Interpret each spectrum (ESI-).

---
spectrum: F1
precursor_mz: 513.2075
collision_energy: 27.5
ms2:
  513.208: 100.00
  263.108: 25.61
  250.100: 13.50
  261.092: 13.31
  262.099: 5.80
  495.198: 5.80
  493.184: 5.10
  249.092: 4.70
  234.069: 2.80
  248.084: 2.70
No annotation.

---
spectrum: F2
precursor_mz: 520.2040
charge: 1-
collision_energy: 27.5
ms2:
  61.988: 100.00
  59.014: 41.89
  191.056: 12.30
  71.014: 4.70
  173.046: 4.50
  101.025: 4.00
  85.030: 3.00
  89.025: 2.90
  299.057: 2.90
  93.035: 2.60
The ion is best explained as C22H34NO13-.
Fragment ions: 59.014 C2H3O2- | 71.014 C3H3O2- | 101.025 C4H5O3- | 173.046 C7H9O5- | 191.056 C7H11O6-

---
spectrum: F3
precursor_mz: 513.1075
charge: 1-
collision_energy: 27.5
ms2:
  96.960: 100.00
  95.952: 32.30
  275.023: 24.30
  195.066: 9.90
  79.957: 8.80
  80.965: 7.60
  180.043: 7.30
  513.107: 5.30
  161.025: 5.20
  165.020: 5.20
C22H25O12S- fits the precursor and fragments; [M-H]- of C22H26O12S. Structure not assigned.
Fragment ions: 80.965 HO3S- | 96.960 HO4S- | 161.025 C9H5O3- | 165.020 C8H5O4- | 195.066 C10H11O4- | 275.023 C10H11O7S- | 513.107 C22H25O12S- precursor

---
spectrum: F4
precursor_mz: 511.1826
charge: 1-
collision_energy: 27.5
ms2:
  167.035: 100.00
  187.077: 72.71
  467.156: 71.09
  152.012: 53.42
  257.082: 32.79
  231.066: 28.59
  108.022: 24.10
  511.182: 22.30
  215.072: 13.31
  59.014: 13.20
Likely formula C24H32O12 ([M-H]-, ion C24H31O12-). Estimated probability 0.91.
Fragment ions: 59.014 C2H3O2- | 108.022 C6H4O2-• | 152.012 C7H4O4-• | 167.035 C8H7O4- | 187.077 C12H11O2- | 215.072 C13H11O3- | 231.066 C13H11O4- | 257.082 C15H13O4- | 467.156 C22H27O11- (loss of C2H4O) | 511.182 C24H31O12- precursor

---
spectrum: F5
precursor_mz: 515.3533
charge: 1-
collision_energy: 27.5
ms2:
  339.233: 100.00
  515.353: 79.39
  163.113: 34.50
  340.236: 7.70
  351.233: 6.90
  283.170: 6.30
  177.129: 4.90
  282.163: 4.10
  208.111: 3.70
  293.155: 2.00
Likely formula C35H48O3 ([M-H]-, ion C35H47O3-). Likely class: Benzene and substituted derivatives. Estimated probability 1.00.
Fragment ions: 163.113 C11H15O- | 177.129 C12H17O- | 283.170 C19H23O2- | 339.233 C23H31O2- | 351.233 C24H31O2- | 515.353 C35H47O3- precursor

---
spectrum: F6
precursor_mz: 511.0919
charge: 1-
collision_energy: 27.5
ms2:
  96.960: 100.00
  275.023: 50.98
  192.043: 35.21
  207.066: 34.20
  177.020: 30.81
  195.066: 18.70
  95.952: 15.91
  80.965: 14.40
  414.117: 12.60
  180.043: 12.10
Tentative composition C22H23O12S-. Estimated probability 0.58.
Fragment ions: 80.965 HO3S- | 96.960 HO4S- | 177.020 C9H5O4- | 180.043 C9H8O4-• | 192.043 C10H8O4-• | 195.066 C10H11O4- | 207.066 C11H11O4- | 275.023 C10H11O7S-

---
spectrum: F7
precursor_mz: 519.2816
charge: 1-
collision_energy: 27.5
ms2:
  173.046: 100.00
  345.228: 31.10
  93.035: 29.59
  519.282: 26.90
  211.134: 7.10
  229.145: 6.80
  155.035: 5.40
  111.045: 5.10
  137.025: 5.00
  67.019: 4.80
Composition C25H43O11-; not identified further. Estimated probability 0.98.
Fragment ions: 67.019 C4H3O- | 93.035 C6H5O- | 111.045 C6H7O2- | 137.025 C7H5O3- | 155.035 C7H7O4- | 173.046 C7H9O5- | 211.134 C12H19O3- | 229.145 C12H21O4- | 345.228 C18H33O6- | 519.282 C25H43O11- precursor

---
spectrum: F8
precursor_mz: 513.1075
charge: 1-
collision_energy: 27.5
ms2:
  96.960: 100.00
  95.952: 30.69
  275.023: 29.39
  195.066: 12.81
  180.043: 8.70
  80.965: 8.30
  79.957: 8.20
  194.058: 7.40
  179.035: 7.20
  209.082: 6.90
Ion C22H25O12S-; neutral C22H26O12S, RDBE 10; structure open.
Fragment ions: 80.965 HO3S- | 96.960 HO4S- | 179.035 C9H7O4- | 195.066 C10H11O4- | 209.082 C11H13O4- | 275.023 C10H11O7S-

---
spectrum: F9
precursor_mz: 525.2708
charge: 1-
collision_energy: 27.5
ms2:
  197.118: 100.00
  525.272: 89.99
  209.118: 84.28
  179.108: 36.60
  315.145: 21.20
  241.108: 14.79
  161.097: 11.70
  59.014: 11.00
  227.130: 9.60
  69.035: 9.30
Composition C27H41O10-; not identified further. Estimated probability 1.00.
Fragment ions: 59.014 C2H3O2- | 69.035 C4H5O- | 161.097 C11H13O- | 179.108 C11H15O2- | 197.118 C11H17O3- | 209.118 C12H17O3- | 227.130 C12H19O4- | 241.108 C12H17O5- | 315.145 C15H23O7- | 525.272 C27H41O10- precursor

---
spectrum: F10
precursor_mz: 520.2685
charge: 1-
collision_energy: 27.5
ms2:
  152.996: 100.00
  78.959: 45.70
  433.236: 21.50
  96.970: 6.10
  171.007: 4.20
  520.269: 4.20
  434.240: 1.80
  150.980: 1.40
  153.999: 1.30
Likely formula C24H44NO9P ([M-H]-, ion C24H43NO9P-). Likely class: Glycerophospholipids. Estimated probability 1.00.
Fragment ions: 78.959 O3P- | 96.970 H2O4P- | 152.996 C3H6O5P- | 171.007 C3H8O6P- | 433.236 C21H38O7P- (loss of C3H5NO2) | 520.269 C24H43NO9P- precursor

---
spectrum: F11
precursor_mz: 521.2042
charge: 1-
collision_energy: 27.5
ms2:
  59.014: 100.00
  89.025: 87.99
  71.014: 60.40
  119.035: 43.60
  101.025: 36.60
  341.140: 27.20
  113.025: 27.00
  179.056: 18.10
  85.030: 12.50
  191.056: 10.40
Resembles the [M-H]- spectrum of 2-(4-Methoxyphenyl)ethyl 6-O-alpha-L-arabinopyranosyl-beta-D-glucopyranoside (COc1ccc(CCOC2OC(COC3OCC(O)C(O)C3O)C(O)C(O)C2O)cc1, m/z 445.1715); the precursor differs by +C6H4. That gives C26H34O11 ([M-H]-). The formula is firmer than the structure.
Fragment ions: 59.014 C2H3O2- | 71.014 C3H3O2- | 85.030 C4H5O2- | 89.025 C3H5O3- | 101.025 C4H5O3- | 113.025 C5H5O3- | 119.035 C4H7O4- | 191.056 C7H11O6-

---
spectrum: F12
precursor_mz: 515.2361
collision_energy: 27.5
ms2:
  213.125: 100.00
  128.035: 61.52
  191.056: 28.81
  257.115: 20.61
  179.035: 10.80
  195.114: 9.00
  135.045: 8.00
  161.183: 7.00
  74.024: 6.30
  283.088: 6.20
Unknown.

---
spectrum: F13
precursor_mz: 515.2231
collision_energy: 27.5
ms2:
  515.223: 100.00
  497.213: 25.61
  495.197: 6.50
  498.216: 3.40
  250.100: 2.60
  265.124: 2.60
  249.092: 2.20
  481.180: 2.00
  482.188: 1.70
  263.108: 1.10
Unknown.

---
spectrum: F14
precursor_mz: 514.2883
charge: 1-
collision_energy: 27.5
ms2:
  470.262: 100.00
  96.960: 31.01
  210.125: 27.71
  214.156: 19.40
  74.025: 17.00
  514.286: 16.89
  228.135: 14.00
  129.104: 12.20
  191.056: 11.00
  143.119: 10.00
Likely formula C23H41N5O8 ([M-H]-, ion C23H40N5O8-). Estimated probability 0.95.
Fragment ions: 74.025 C2H4NO2- | 129.104 C6H13N2O- | 143.119 C7H15N2O- | 191.056 C7H11O6- | 210.125 C10H16N3O2- | 214.156 C10H20N3O2- | 228.135 C10H18N3O3- | 470.262 C21H36N5O7- (loss of C2H4O) | 514.286 C23H40N5O8- precursor

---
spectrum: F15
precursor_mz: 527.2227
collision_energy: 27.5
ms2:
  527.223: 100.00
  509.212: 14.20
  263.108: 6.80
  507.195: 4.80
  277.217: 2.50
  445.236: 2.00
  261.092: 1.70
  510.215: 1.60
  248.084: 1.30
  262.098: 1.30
Unknown.

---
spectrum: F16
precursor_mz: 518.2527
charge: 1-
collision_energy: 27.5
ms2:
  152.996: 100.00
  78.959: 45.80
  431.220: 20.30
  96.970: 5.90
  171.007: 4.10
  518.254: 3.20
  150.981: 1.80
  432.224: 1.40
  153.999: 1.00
Lipid LPS 18:3 (C24H42NO9P, [M-H]-); chains and positions are not fixed. Estimated probability 0.94.
Fragment ions: 78.959 O3P- | 96.970 H2O4P- | 152.996 C3H6O5P- | 171.007 C3H8O6P- | 431.220 C21H36O7P- (loss of C3H5NO2) | 518.254 C24H41NO9P- precursor

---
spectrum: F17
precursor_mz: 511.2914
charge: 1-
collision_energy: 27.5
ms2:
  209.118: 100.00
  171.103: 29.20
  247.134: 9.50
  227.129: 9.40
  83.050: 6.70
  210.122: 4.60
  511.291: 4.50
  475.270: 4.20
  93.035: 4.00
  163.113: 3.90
Likely formula C27H44O9 ([M-H]-, ion C27H43O9-). Likely class: Fatty Acyls. Estimated probability 0.94.
Fragment ions: 83.050 C5H7O- | 93.035 C6H5O- | 171.103 C9H15O3- | 209.118 C12H17O3- | 227.129 C12H19O4- | 247.134 C15H19O3- | 475.270 C27H39O7- (loss of 2 H2O) | 511.291 C27H43O9- precursor

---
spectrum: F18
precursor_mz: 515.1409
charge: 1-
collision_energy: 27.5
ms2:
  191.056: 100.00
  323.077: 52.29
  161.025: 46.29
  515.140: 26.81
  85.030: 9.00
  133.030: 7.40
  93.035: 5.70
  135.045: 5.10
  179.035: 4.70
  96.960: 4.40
Composition C22H27O14-; not identified further. Estimated probability 1.00.
Fragment ions: 85.030 C4H5O2- | 93.035 C6H5O- | 133.030 C8H5O2- | 135.045 C8H7O2- | 161.025 C9H5O3- | 179.035 C9H7O4- | 191.056 C7H11O6- | 323.077 C15H15O8- | 515.140 C22H27O14- precursor

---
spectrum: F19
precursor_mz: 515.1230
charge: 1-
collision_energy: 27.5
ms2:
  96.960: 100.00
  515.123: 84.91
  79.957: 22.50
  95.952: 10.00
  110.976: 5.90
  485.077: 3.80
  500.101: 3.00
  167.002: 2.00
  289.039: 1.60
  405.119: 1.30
Likely formula C22H28O12S ([M-H]-, ion C22H27O12S-). Estimated probability 0.98.
Fragment ions: 96.960 HO4S- | 110.976 CH3O4S- | 515.123 C22H27O12S- precursor

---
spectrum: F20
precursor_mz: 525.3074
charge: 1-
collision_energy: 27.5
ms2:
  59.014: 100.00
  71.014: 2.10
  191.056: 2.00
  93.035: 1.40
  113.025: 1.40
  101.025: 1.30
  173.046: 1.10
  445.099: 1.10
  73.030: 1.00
Composition C28H45O9-; not identified further. Estimated probability 1.00.
Fragment ions: 59.014 C2H3O2-

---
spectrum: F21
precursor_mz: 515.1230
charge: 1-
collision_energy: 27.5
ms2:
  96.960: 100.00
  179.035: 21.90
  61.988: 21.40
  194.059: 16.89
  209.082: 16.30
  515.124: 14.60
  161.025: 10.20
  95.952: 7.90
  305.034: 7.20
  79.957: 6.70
Composition C22H27O12S-; not identified further. Estimated probability 1.00.
Fragment ions: 96.960 HO4S- | 161.025 C9H5O3- | 179.035 C9H7O4- | 194.059 C10H10O4-• | 209.082 C11H13O4- | 305.034 C11H13O8S- | 515.124 C22H27O12S- precursor

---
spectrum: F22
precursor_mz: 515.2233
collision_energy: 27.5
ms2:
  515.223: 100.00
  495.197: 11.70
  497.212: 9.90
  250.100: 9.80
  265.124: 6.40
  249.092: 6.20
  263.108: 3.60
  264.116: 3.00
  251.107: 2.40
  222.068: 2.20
No annotation.

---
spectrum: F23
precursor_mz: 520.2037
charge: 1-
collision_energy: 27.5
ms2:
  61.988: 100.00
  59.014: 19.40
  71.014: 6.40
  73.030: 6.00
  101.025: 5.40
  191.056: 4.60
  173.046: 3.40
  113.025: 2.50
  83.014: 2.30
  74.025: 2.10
Level 4: C22H34NO13-.
Fragment ions: 59.014 C2H3O2- | 71.014 C3H3O2- | 73.030 C3H5O2- | 101.025 C4H5O3- | 191.056 C7H11O6-

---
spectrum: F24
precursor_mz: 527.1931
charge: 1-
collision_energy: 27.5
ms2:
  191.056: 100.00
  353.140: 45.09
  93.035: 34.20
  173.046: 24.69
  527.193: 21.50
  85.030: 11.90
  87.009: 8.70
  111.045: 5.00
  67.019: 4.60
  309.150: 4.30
Formula only (level 4): C28H32O10, [M-H]-.
Fragment ions: 67.019 C4H3O- | 85.030 C4H5O2- | 87.009 C3H3O3- | 93.035 C6H5O- | 111.045 C6H7O2- | 173.046 C7H9O5- | 191.056 C7H11O6- | 309.150 C20H21O3- | 353.140 C21H21O5- | 527.193 C28H31O10- precursor

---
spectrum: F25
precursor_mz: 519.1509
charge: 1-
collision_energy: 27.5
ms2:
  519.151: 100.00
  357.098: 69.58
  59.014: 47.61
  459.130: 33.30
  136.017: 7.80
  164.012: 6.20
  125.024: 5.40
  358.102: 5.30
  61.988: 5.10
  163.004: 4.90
Composition C25H27O12-; not identified further. Estimated probability 1.00.
Fragment ions: 59.014 C2H3O2- | 125.024 C6H5O3- | 136.017 C7H4O3-• | 357.098 C19H17O7- | 459.130 C23H23O10- (loss of C2H4O2) | 519.151 C25H27O12- precursor

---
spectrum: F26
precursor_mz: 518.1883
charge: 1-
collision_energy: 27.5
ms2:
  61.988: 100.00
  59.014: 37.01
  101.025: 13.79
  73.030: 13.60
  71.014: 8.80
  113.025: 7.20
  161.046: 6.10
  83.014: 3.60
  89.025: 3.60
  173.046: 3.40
Tentative composition C22H32NO13-. Estimated probability 0.83.
Fragment ions: 59.014 C2H3O2- | 71.014 C3H3O2- | 73.030 C3H5O2- | 101.025 C4H5O3- | 113.025 C5H5O3- | 161.046 C6H9O5-

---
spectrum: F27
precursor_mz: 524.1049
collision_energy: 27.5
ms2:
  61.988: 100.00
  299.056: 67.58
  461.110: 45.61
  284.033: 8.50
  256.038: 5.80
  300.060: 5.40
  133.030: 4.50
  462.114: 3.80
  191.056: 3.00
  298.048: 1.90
Unassigned.

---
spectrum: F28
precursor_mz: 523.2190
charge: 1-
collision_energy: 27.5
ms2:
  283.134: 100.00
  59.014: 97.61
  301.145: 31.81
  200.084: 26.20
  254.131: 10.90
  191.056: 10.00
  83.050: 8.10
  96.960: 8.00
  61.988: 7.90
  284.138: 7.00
Composition C26H35O11-; not identified further. Estimated probability 0.90.
Fragment ions: 59.014 C2H3O2- | 83.050 C5H7O- | 191.056 C7H11O6- | 200.084 C13H12O2-• | 283.134 C18H19O3- | 301.145 C18H21O4-

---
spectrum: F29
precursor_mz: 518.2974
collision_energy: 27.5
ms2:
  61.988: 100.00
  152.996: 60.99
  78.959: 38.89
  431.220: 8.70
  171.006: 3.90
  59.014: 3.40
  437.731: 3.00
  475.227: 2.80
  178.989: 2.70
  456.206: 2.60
No confident match or formula.

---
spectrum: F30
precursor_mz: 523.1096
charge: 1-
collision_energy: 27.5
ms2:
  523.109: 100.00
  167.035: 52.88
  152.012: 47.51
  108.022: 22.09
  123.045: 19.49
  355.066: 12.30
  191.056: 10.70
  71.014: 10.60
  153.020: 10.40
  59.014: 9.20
Composition C23H23O14-; not identified further. Likely class: Tannins. Estimated probability 0.99.
Fragment ions: 59.014 C2H3O2- | 71.014 C3H3O2- | 108.022 C6H4O2-• | 123.045 C7H7O2- | 152.012 C7H4O4-• | 153.020 C7H5O4- | 167.035 C8H7O4- | 191.056 C7H11O6- | 523.109 C23H23O14- precursor

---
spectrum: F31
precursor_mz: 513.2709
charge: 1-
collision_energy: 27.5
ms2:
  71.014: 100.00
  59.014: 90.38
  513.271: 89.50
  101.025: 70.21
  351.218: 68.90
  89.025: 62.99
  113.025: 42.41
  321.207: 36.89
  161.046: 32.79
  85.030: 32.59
Composition C26H41O10-; not identified further. Likely class: Prenol lipids. Estimated probability 1.00.
Fragment ions: 59.014 C2H3O2- | 71.014 C3H3O2- | 85.030 C4H5O2- | 89.025 C3H5O3- | 101.025 C4H5O3- | 113.025 C5H5O3- | 161.046 C6H9O5- | 321.207 C19H29O4- | 351.218 C20H31O5- | 513.271 C26H41O10- precursor

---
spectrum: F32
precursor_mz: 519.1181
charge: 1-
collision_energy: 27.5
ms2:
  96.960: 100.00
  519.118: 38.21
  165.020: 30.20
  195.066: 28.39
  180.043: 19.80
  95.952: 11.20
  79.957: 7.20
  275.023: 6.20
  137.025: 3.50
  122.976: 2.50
Tentative composition C21H27O13S-. Estimated probability 0.70.
Fragment ions: 96.960 HO4S- | 165.020 C8H5O4- | 180.043 C9H8O4-• | 195.066 C10H11O4- | 275.023 C10H11O7S- | 519.118 C21H27O13S- precursor

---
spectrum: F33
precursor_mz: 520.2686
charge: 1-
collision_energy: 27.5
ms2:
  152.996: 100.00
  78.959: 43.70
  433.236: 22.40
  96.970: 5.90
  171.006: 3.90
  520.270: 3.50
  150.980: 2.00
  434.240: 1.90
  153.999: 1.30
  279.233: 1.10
Likely formula C24H44NO9P ([M-H]-, ion C24H43NO9P-). Likely class: Glycerophospholipids. Estimated probability 1.00.
Fragment ions: 78.959 O3P- | 96.970 H2O4P- | 152.996 C3H6O5P- | 433.236 C21H38O7P- (loss of C3H5NO2) | 520.270 C24H43NO9P- precursor

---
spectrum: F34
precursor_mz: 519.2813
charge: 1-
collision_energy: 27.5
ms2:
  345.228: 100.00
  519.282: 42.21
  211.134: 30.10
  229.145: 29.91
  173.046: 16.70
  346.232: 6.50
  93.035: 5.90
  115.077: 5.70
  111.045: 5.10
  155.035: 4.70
Tentative composition C25H43O11-. Estimated probability 0.82.
Fragment ions: 93.035 C6H5O- | 111.045 C6H7O2- | 115.077 C6H11O2- | 155.035 C7H7O4- | 173.046 C7H9O5- | 211.134 C12H19O3- | 229.145 C12H21O4- | 345.228 C18H33O6- | 519.282 C25H43O11- precursor

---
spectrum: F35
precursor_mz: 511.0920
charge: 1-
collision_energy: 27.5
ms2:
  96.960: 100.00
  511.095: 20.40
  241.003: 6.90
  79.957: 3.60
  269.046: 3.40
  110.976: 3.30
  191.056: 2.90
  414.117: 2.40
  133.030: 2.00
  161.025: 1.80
Formula C22H24O12S ([M-H]-), rings plus double bonds: 11. No structure assigned.
Fragment ions: 96.960 HO4S- | 241.003 C6H9O8S- | 511.095 C22H23O12S- precursor

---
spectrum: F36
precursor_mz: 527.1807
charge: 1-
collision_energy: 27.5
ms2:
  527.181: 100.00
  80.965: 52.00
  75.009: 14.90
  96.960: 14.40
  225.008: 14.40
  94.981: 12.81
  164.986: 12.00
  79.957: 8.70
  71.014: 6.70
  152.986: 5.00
Likely formula C21H36O13S ([M-H]-, ion C21H35O13S-). Estimated probability 0.96.
Fragment ions: 71.014 C3H3O2- | 75.009 C2H3O3- | 80.965 HO3S- | 94.981 CH3O3S- | 96.960 HO4S- | 152.986 C3H5O5S- | 164.986 C4H5O5S- | 225.008 C6H9O7S- | 527.181 C21H35O13S- precursor

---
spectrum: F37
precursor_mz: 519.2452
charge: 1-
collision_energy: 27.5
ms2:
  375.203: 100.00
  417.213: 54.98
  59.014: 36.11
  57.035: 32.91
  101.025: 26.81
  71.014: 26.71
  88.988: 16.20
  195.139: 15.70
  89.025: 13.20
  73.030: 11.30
Composition C24H39O12-; not identified further. Estimated probability 1.00.
Fragment ions: 57.035 C3H5O- | 59.014 C2H3O2- | 71.014 C3H3O2- | 73.030 C3H5O2- | 88.988 C2HO4- | 89.025 C3H5O3- | 101.025 C4H5O3- | 195.139 C12H19O2- | 375.203 C18H31O8- | 417.213 C20H33O9-

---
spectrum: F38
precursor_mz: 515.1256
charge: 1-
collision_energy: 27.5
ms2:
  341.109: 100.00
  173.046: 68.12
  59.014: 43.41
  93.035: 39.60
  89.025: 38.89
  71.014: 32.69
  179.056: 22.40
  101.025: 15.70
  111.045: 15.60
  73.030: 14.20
Composition C18H27O17-; not identified further. Estimated probability 0.97.
Fragment ions: 59.014 C2H3O2- | 71.014 C3H3O2- | 73.030 C3H5O2- | 89.025 C3H5O3- | 93.035 C6H5O- | 101.025 C4H5O3- | 111.045 C6H7O2- | 173.046 C7H9O5- | 179.056 C6H11O6- | 341.109 C12H21O11-

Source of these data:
Species named by the depositors: Juncus setchuensis
Acquired on: Q Exactive
Project: Reference metabolome of Juncus setchuensis, several tissues, redundant spectra removed
